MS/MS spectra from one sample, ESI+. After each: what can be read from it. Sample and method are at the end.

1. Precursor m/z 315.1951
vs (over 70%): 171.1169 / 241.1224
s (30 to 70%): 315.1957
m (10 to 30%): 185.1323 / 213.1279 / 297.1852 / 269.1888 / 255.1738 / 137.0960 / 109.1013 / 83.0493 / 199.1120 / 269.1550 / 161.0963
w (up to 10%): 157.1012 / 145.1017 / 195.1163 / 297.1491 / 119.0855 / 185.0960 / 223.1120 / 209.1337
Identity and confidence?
The ion is C20H27O3+. Retention time: 557 s.
Peak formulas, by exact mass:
  83.0493 C5H7O+
  109.1013 C8H13+
  119.0855 C9H11+
  137.0960 C9H13O+
  145.1017 C11H13+
  157.1012 C12H13+
  161.0963 C11H13O+
  171.1169 C13H15+
  185.0960 C13H13O+
  185.1323 C14H17+
  195.1163 C15H15+
  199.1120 C14H15O+
  213.1279 C15H17O+
  241.1224 C16H17O2+ loss of C4H10O
  255.1738 C18H23O+ loss of C2H4O2
  297.1852 C20H25O2+ loss of H2O
  315.1957 precursor

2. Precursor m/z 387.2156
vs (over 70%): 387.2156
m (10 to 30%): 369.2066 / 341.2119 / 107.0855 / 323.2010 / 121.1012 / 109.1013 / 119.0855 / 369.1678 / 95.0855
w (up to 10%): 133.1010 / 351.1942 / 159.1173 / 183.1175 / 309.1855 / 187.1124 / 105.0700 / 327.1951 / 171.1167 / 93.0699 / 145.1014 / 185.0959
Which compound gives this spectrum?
The ion is C23H31O5+. Retention time: 558 s.
Peak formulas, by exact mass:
  93.0699 C7H9+
  95.0855 C7H11+
  105.0700 C8H9+
  107.0855 C8H11+
  109.1013 C8H13+
  119.0855 C9H11+
  121.1012 C9H13+
  133.1010 C10H13+
  145.1014 C11H13+
  159.1173 C12H15+
  171.1167 C13H15+
  183.1175 C14H15+
  185.0959 C13H13O+
  187.1124 C13H15O+
  309.1855 C21H25O2+ loss of C2H6O3
  323.2010 C22H27O2+ loss of CH2O2 + H2O
  327.1951 C21H27O3+ loss of C2H4O2
  341.2119 C22H29O3+ loss of CH2O2
  351.1942 C23H27O3+ loss of 2 H2O
  369.2066 C23H29O4+ loss of H2O
  387.2156 precursor

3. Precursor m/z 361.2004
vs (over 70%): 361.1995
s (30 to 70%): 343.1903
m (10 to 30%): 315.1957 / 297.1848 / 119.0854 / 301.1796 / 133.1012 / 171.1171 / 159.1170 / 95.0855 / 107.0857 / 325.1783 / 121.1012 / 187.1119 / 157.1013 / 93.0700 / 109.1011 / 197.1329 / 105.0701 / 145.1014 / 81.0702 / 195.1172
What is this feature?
The ion is C21H29O5+. Retention time: 559 s.
Peak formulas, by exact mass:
  81.0702 C6H9+
  93.0700 C7H9+
  95.0855 C7H11+
  105.0701 C8H9+
  107.0857 C8H11+
  109.1011 C8H13+
  119.0854 C9H11+
  121.1012 C9H13+
  133.1012 C10H13+
  145.1014 C11H13+
  157.1013 C12H13+
  159.1170 C12H15+
  171.1171 C13H15+
  187.1119 C13H15O+
  195.1172 C15H15+
  197.1329 C15H17+
  297.1848 C20H25O2+ loss of CH2O2 + H2O
  301.1796 C19H25O3+ loss of C2H4O2
  315.1957 C20H27O3+ loss of CH2O2
  343.1903 C21H27O4+ loss of H2O
  361.1995 precursor

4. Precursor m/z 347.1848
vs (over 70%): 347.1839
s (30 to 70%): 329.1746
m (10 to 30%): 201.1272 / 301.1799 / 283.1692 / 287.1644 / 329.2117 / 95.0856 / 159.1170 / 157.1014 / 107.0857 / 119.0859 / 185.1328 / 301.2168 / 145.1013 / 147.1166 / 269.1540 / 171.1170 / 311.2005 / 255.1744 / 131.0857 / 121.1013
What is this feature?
The ion is C20H27O5+. Retention time: 562 s.
Peak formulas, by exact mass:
  95.0856 C7H11+
  107.0857 C8H11+
  119.0859 C9H11+
  121.1013 C9H13+
  131.0857 C10H11+
  145.1013 C11H13+
  147.1166 C11H15+
  157.1014 C12H13+
  159.1170 C12H15+
  171.1170 C13H15+
  185.1328 C14H17+
  201.1272 C14H17O+
  255.1744 C18H23O+ loss of C2H4O4
  269.1540 C18H21O2+ loss of C2H6O3
  283.1692 C19H23O2+ loss of CH2O2 + H2O
  287.1644 C18H23O3+ loss of C2H4O2
  301.1799 C19H25O3+ loss of CH2O2
  329.1746 C20H25O4+ loss of H2O
  347.1839 precursor

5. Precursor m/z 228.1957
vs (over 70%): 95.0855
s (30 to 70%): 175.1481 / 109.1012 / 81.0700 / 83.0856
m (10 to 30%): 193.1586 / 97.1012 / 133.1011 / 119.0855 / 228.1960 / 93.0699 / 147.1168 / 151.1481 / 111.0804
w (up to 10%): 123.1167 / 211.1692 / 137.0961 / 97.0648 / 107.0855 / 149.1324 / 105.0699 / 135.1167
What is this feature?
The ion is C13H26NO2+. Class: Fatty Acyls. Retention time: 562 s.
Peak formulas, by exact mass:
  81.0700 C6H9+
  83.0856 C6H11+
  93.0699 C7H9+
  95.0855 C7H11+
  97.0648 C6H9O+
  97.1012 C7H13+
  105.0699 C8H9+
  107.0855 C8H11+
  109.1012 C8H13+
  111.0804 C7H11O+
  119.0855 C9H11+
  123.1167 C9H15+
  133.1011 C10H13+ loss of C3H13NO2
  135.1167 C10H15+ loss of C3H11NO2
  147.1168 C11H15+ loss of C2H11NO2
  149.1324 C11H17+ loss of C2H9NO2
  151.1481 C11H19+ loss of C2H7NO2
  175.1481 C13H19+ loss of 2 H2O + NH3
  193.1586 C13H21O+ loss of H2O + NH3
  211.1692 C13H23O2+ loss of NH3
  228.1960 precursor

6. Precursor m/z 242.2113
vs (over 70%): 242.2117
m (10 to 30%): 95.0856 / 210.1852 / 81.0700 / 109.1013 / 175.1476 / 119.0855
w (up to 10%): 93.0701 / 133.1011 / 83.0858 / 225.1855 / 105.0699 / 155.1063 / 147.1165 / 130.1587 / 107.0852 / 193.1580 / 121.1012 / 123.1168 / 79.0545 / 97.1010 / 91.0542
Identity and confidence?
The ion is C14H28NO2+. Retention time: 565 s.
Peak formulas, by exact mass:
  79.0545 C6H7+
  81.0700 C6H9+
  83.0858 C6H11+
  91.0542 C7H7+
  93.0701 C7H9+
  95.0856 C7H11+
  97.1010 C7H13+
  105.0699 C8H9+
  107.0852 C8H11+
  109.1013 C8H13+
  119.0855 C9H11+
  121.1012 C9H13+
  123.1168 C9H15+
  130.1587 C8H20N+
  133.1011 C10H13+
  147.1165 C11H15+ loss of C3H13NO2
  155.1063 C9H15O2+ loss of C5H13N
  175.1476 C13H19+ loss of CH9NO2
  193.1580 C13H21O+ loss of CH7NO
  210.1852 C13H24NO+ loss of CH4O
  225.1855 C14H25O2+ loss of NH3
  242.2117 precursor

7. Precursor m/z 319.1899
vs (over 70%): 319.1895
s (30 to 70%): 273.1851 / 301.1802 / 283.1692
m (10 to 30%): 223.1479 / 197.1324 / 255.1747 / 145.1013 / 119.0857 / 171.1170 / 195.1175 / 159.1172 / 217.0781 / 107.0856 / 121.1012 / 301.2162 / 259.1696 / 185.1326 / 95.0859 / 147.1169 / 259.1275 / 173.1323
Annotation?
The ion is C19H27O4+. Retention time: 566 s.
Peak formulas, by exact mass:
  95.0859 C7H11+
  107.0856 C8H11+
  119.0857 C9H11+
  121.1012 C9H13+
  145.1013 C11H13+
  147.1169 C11H15+
  159.1172 C12H15+
  171.1170 C13H15+
  173.1323 C13H17+
  185.1326 C14H17+
  197.1324 C15H17+
  223.1479 C17H19+ loss of C2H8O4
  255.1747 C18H23O+ loss of CH2O2 + H2O
  259.1696 C17H23O2+ loss of C2H4O2
  273.1851 C18H25O2+ loss of CH2O2
  283.1692 C19H23O2+ loss of 2 H2O
  301.1802 C19H25O3+ loss of H2O
  319.1895 precursor

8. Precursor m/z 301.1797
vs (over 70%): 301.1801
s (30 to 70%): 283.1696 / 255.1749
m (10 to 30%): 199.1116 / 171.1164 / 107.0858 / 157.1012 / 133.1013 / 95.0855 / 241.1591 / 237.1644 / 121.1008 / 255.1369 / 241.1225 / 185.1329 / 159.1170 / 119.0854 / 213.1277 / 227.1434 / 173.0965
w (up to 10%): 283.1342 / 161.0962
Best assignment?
The ion is C19H25O3+. Possibly an in-source product of scan 7. Retention time: 568 s.
Peak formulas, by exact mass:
  95.0855 C7H11+
  107.0858 C8H11+
  119.0854 C9H11+
  121.1008 C9H13+
  133.1013 C10H13+
  157.1012 C12H13+
  159.1170 C12H15+
  161.0962 C11H13O+
  171.1164 C13H15+
  173.0965 C12H13O+
  185.1329 C14H17+
  199.1116 C14H15O+
  213.1277 C15H17O+ loss of C4H8O2
  227.1434 C16H19O+ loss of C3H6O2
  237.1644 C18H21+ loss of CH2O2 + H2O
  241.1225 C16H17O2+ loss of C3H8O
  241.1591 C17H21O+ loss of C2H4O2
  255.1749 C18H23O+ loss of CH2O2
  283.1696 C19H23O2+ loss of H2O
  301.1801 precursor

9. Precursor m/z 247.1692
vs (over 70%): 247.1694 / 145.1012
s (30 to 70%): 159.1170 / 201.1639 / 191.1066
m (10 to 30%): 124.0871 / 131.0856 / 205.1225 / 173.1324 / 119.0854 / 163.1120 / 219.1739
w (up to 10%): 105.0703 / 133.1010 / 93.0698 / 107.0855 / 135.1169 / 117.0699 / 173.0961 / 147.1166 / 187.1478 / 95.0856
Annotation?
The ion is C16H23O2+. Retention time: 570 s.
Peak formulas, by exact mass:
  93.0698 C7H9+
  95.0856 C7H11+
  105.0703 C8H9+
  107.0855 C8H11+
  117.0699 C9H9+
  119.0854 C9H11+
  131.0856 C10H11+
  133.1010 C10H13+
  135.1169 C10H15+
  145.1012 C11H13+
  147.1166 C11H15+
  159.1170 C12H15+ loss of C4H8O2
  163.1120 C11H15O+ loss of C5H8O
  173.0961 C12H13O+ loss of C4H10O
  173.1324 C13H17+ loss of C3H6O2
  187.1478 C14H19+ loss of C2H4O2
  191.1066 C12H15O2+ loss of C4H8
  201.1639 C15H21+ loss of CH2O2
  205.1225 C13H17O2+ loss of C3H6
  219.1739 C15H23O+ loss of CO
  247.1694 precursor

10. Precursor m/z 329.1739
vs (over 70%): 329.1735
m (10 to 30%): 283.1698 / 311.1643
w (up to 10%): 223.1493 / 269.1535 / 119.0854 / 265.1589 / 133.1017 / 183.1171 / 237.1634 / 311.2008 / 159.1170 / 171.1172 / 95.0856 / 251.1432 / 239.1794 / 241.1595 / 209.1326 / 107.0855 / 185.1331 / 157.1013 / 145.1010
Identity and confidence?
The ion is C20H25O4+. Retention time: 574 s.
Peak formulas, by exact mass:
  95.0856 C7H11+
  107.0855 C8H11+
  119.0854 C9H11+
  133.1017 C10H13+
  145.1010 C11H13+
  157.1013 C12H13+
  159.1170 C12H15+
  171.1172 C13H15+
  183.1171 C14H15+
  185.1331 C14H17+
  209.1326 C16H17+
  237.1634 C18H21+ loss of C2H4O4
  239.1794 C18H23+ loss of C2H2O4
  241.1595 C17H21O+ loss of C3H4O3
  251.1432 C18H19O+ loss of C2H6O3
  265.1589 C19H21O+ loss of CH2O2 + H2O
  269.1535 C18H21O2+ loss of C2H4O2
  283.1698 C19H23O2+ loss of CH2O2
  311.1643 C20H23O3+ loss of H2O
  329.1735 precursor

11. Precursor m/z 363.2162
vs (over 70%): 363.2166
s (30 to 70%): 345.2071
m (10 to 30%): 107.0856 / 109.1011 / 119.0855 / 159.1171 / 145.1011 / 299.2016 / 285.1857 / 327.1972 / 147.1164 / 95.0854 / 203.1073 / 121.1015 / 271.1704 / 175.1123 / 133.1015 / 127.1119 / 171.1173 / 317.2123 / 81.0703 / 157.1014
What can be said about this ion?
Ion C21H31O5+, likely [M+H]+ of C21H30O5; structure open. Retention time: 576 s.
Peak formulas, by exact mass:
  81.0703 C6H9+
  95.0854 C7H11+
  107.0856 C8H11+
  109.1011 C8H13+
  119.0855 C9H11+
  121.1015 C9H13+
  127.1119 C8H15O+
  133.1015 C10H13+
  145.1011 C11H13+
  147.1164 C11H15+
  157.1014 C12H13+
  159.1171 C12H15+
  171.1173 C13H15+
  175.1123 C12H15O+
  203.1073 C13H15O2+
  285.1857 C19H25O2+ loss of C2H6O3
  299.2016 C20H27O2+ loss of CH2O2 + H2O
  345.2071 C21H29O4+ loss of H2O
  363.2166 precursor

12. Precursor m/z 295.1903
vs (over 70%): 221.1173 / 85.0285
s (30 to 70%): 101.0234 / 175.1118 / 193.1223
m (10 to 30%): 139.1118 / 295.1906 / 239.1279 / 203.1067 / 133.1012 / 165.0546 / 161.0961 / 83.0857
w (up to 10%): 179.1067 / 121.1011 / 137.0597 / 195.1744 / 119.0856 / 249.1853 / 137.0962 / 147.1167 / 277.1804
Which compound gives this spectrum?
Ion C17H27O4+, likely [M+H]+ of C17H26O4; structure open. Retention time: 577 s.
Peak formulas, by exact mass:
  83.0857 C6H11+
  85.0285 C4H5O2+
  101.0234 C4H5O3+
  119.0856 C9H11+
  121.1011 C9H13+
  133.1012 C10H13+
  137.0597 C8H9O2+
  137.0962 C9H13O+
  139.1118 C9H15O+
  161.0961 C11H13O+
  165.0546 C9H9O3+
  175.1118 C12H15O+
  179.1067 C11H15O2+
  193.1223 C12H17O2+
  195.1744 C13H23O+
  221.1173 C13H17O3+ loss of C4H10O
  239.1279 C13H19O4+ loss of C4H8
  249.1853 C16H25O2+ loss of CH2O2
  295.1906 precursor

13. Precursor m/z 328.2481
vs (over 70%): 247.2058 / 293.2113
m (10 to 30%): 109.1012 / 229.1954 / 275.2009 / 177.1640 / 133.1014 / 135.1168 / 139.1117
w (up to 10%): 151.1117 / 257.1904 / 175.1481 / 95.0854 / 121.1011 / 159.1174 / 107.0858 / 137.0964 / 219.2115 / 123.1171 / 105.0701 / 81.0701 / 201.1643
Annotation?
Ion C18H34NO4+, likely [M+NH4]+ of C18H30O4; structure open. Retention time: 578 s.
Peak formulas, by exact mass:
  81.0701 C6H9+
  95.0854 C7H11+
  105.0701 C8H9+
  107.0858 C8H11+
  109.1012 C8H13+
  121.1011 C9H13+
  123.1171 C9H15+
  133.1014 C10H13+
  135.1168 C10H15+
  137.0964 C9H13O+
  139.1117 C9H15O+
  151.1117 C10H15O+
  159.1174 C12H15+
  175.1481 C13H19+
  177.1640 C13H21+
  201.1643 C15H21+
  219.2115 C16H27+
  229.1954 C17H25+ loss of CH9NO4
  247.2058 C17H27O+ loss of CH7NO3
  257.1904 C18H25O+ loss of H9NO3
  275.2009 C18H27O2+ loss of 2 H2O + NH3
  293.2113 C18H29O3+ loss of H2O + NH3

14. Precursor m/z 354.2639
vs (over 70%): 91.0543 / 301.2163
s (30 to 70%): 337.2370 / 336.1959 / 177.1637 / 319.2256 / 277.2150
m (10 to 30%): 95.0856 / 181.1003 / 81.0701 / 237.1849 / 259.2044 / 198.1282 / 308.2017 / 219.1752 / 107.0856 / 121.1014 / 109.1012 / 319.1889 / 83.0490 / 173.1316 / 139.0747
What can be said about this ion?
Ion C20H36NO4+, likely [M+NH4]+ of C20H32O4; structure open. Retention time: 579 s.
Peak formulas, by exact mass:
  81.0701 C6H9+
  83.0490 C5H7O+
  91.0543 C7H7+
  95.0856 C7H11+
  107.0856 C8H11+
  109.1012 C8H13+
  121.1014 C9H13+
  139.0747 C8H11O2+
  173.1316 C13H17+
  177.1637 C13H21+
  181.1003 C14H13+
  219.1752 C15H23O+
  237.1849 C15H25O2+
  301.2163 C20H29O2+ loss of 2 H2O + NH3
  319.2256 C20H31O3+ loss of H2O + NH3
  337.2370 C20H33O4+ loss of NH3

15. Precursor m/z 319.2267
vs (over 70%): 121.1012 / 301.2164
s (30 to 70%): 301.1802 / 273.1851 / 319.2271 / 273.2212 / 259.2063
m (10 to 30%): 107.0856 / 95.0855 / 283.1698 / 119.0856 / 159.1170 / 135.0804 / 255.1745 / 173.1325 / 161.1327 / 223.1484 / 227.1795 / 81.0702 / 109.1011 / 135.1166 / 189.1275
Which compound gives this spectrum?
The ion is C20H31O3+. Possibly an in-source product of scan 14. Retention time: 581 s.
Peak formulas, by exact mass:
  81.0702 C6H9+
  95.0855 C7H11+
  107.0856 C8H11+
  109.1011 C8H13+
  119.0856 C9H11+
  121.1012 C9H13+
  135.0804 C9H11O+
  135.1166 C10H15+
  159.1170 C12H15+
  161.1327 C12H17+
  173.1325 C13H17+
  189.1275 C13H17O+
  223.1484 C17H19+ loss of C3H12O3
  227.1795 C17H23+ loss of C3H8O3
  255.1745 C18H23O+ loss of C2H8O2
  259.2063 C18H27O+ loss of C2H4O2
  273.1851 C18H25O2+ loss of C2H6O
  273.2212 C19H29O+ loss of CH2O2
  301.2164 C20H29O2+ loss of H2O
  319.2271 precursor

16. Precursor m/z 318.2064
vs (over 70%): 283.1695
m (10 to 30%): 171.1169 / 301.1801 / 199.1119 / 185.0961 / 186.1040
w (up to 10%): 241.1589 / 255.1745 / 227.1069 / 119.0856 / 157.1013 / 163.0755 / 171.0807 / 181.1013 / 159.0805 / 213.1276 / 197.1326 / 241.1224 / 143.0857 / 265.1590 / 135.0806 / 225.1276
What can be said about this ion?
The ion is C19H28NO3+. Retention time: 583 s.
Peak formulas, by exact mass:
  119.0856 C9H11+
  157.1013 C12H13+
  163.0755 C10H11O2+
  171.1169 C13H15+
  185.0961 C13H13O+
  186.1040 C13H14O+•
  199.1119 C14H15O+
  241.1589 C17H21O+ loss of C2H7NO2
  255.1745 C18H23O+ loss of CH5NO2
  283.1695 C19H23O2+ loss of H2O + NH3
  301.1801 C19H25O3+ loss of NH3

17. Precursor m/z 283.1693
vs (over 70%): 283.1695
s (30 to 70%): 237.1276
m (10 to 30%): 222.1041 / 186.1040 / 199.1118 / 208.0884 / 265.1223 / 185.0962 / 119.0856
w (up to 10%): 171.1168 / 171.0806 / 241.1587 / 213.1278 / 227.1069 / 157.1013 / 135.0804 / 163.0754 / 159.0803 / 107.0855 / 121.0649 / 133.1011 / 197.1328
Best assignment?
The ion is C19H23O2+. Retention time: 584 s.
Peak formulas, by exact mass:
  107.0855 C8H11+
  119.0856 C9H11+
  121.0649 C8H9O+
  133.1011 C10H13+
  135.0804 C9H11O+
  157.1013 C12H13+
  159.0803 C11H11O+
  163.0754 C10H11O2+
  171.0806 C12H11O+
  171.1168 C13H15+
  185.0962 C13H13O+ loss of C6H10O
  186.1040 C13H14O+•
  197.1328 C15H17+ loss of C4H6O2
  199.1118 C14H15O+ loss of C5H8O
  208.0884 C15H12O+•
  213.1278 C15H17O+ loss of C4H6O
  222.1041 C16H14O+•
  227.1069 C15H15O2+ loss of C4H8
  237.1276 C17H17O+ loss of C2H6O
  241.1587 C17H21O+ loss of C2H2O
  283.1695 precursor

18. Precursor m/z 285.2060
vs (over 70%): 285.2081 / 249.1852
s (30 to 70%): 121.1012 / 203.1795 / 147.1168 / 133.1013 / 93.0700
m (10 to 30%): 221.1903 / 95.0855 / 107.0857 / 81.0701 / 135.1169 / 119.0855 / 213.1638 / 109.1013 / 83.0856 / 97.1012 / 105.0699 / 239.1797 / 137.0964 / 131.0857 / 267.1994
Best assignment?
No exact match. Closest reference: 8-hydroxy-8-(3-octyloxiran-2-yl)octanoic acid, CCCCCCCCC1OC1C(O)CCCCCCC(=O)O ([M+H]+ 315.2530), shifted by -30.0470 (-C2H6). 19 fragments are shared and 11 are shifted. So [M+H]+ of C16H28O4. The scaffold is a hypothesis. Retention time: 587 s.
Peak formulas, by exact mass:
  81.0701 C6H9+
  83.0856 C6H11+
  93.0700 C7H9+
  95.0855 C7H11+
  97.1012 C7H13+
  105.0699 C8H9+
  107.0857 C8H11+
  109.1013 C8H13+
  119.0855 C9H11+
  121.1012 C9H13+
  131.0857 C10H11+
  135.1169 C10H15+
  137.0964 C9H13O+
  147.1168 C11H15+
  203.1795 C15H23+ loss of CH6O4
  213.1638 C16H21+ loss of H8O4
  221.1903 C15H25O+ loss of CH2O2 + H2O
  249.1852 C16H25O2+ loss of 2 H2O
  285.2081 precursor

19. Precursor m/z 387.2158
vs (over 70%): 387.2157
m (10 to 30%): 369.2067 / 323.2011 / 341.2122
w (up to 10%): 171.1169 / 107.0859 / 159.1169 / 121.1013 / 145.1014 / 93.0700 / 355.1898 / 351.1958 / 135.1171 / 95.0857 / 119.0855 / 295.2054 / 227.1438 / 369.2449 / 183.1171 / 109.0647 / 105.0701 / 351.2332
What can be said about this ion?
The ion is C23H31O5+. Retention time: 588 s.
Peak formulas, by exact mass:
  93.0700 C7H9+
  95.0857 C7H11+
  105.0701 C8H9+
  107.0859 C8H11+
  109.0647 C7H9O+
  119.0855 C9H11+
  121.1013 C9H13+
  135.1171 C10H15+
  145.1014 C11H13+
  159.1169 C12H15+
  171.1169 C13H15+
  183.1171 C14H15+
  227.1438 C16H19O+
  295.2054 C21H27O+ loss of C2H4O4
  323.2011 C22H27O2+ loss of CH2O2 + H2O
  341.2122 C22H29O3+ loss of CH2O2
  351.1958 C23H27O3+ loss of 2 H2O
  355.1898 C22H27O4+ loss of CH4O
  369.2067 C23H29O4+ loss of H2O
  387.2157 precursor

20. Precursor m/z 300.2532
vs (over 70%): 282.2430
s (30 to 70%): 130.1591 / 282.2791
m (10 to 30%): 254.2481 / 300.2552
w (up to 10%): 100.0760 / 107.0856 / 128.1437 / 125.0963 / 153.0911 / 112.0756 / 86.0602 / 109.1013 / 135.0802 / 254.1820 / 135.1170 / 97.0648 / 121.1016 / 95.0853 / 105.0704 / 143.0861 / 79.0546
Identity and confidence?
Ion C17H34NO3+, likely [M+H]+ of C17H33NO3; structure open. Class: Fatty Acyls. Retention time: 589 s.
Chance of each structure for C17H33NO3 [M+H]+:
  0.30 9-(octylamino)-9-oxononanoic acid, CCCCCCCCNC(=O)CCCCCCCC(=O)O
  0.09 CCCCN(CCCC)C(=O)CCCCCCCC(=O)O (in silico)
  0.61 other
Peak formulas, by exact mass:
  100.0760 C5H10NO+
  107.0856 C8H11+
  112.0756 C6H10NO+
  125.0963 C8H13O+
  128.1437 C8H18N+
  130.1591 C8H20N+
  153.0911 C9H13O2+
  254.2481 C16H32NO+ loss of CH2O2
  282.2430 C17H32NO2+ loss of H2O
  300.2552 precursor

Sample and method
Source given for the study: environmental samples
Acquired on: Q Exactive
Sample: setting: oxycline; method: C18 reverse phase, Q Exactive, positive ESI; material: dissolved organic matter from seawater (PPL extract); extract: solid phase extraction (PPL), methanol
Data set: Lab ETNP 2017 and 2018
Tags: DOM, marine metabolomes
Repository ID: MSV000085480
